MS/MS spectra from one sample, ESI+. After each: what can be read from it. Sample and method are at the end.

{"Spectrum": "S1", "SelectedIonMz": 181.1325, "Z": "1+", "mzs": [53.0144,56.0251,65.0351,66.0343,68.0488,79.0774,80.0490,81.0409,82.0254,127.0592], "intensities": [16,16,8,5,100,3,17,6,7,13], "label": ["C2HN2+","","","C4H4N+","C4H6N+","","C5H6N+","","",""]}
Annotation: Ion C10H17N2O+, likely [M+H]+ of C10H16N2O; structure open. (p = 0.92). RT 1.0 min.
Candidates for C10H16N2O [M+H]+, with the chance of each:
  C#CCN1CC(C)C(=NO)CC1C (0.14)
  N-butan-2-yloxy-1-(1H-pyrrol-2-yl)ethanimine, CCC(C)ON=C(C)c1ccc[nH]1 (0.03)
  none of these (0.83)

{"Spectrum": "S2", "SelectedIonMz": 199.0850, "Z": "1+", "mzs": [51.0226,75.0218,77.0377,101.0383,102.0443,103.0530,126.0447,127.0532,152.0476,153.0544], "intensities": [23,29,100,26,9,8,12,20,12,10], "label": ["C4H3+","","C6H5+","C8H5+","","C8H7+","","C10H7+","C11H6N+",""]}
Annotation: Ion C12H11N2O+, likely [M+H]+ of C12H10N2O; structure open. (p = 0.98). RT 1.1 min.

{"Spectrum": "S3", "SelectedIonMz": 136.0607, "Z": "1+", "mzs": [50.0018,50.0145,51.9419,55.0268,55.9332,56.0249,60.9841,63.0232,65.0130,67.0424], "intensities": [8,22,14,10,31,13,21,6,100,10], "label": ["C3N+","","","","","","","","C3HN2+",""]}
Annotation: Ion formula C5H6N5+; adduct and structure open. (p = 1.00). RT 1.2 min.

{"Spectrum": "S4", "SelectedIonMz": 271.0583, "Z": "1+", "mzs": [51.0232,65.0375,68.9958,69.0325,77.0364,89.0363,91.0527,108.0193,115.0507,128.0551], "intensities": [16,100,60,20,16,11,23,11,25,13], "label": ["C4H3+","C5H5+","C3HO2+","C4H5O+","","","C7H7+","","",""]}
Annotation: Ion formula C15H11O5+; adduct and structure open. (p = 1.00). RT 1.2 min.

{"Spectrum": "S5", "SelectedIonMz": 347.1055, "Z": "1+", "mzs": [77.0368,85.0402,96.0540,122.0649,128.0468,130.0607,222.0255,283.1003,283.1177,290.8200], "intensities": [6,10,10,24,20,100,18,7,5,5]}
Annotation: No confident match or formula. RT 1.3 min.

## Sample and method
Organism or sample type: Antarctic bacteria
Acquired on: Agilent QTOF
Study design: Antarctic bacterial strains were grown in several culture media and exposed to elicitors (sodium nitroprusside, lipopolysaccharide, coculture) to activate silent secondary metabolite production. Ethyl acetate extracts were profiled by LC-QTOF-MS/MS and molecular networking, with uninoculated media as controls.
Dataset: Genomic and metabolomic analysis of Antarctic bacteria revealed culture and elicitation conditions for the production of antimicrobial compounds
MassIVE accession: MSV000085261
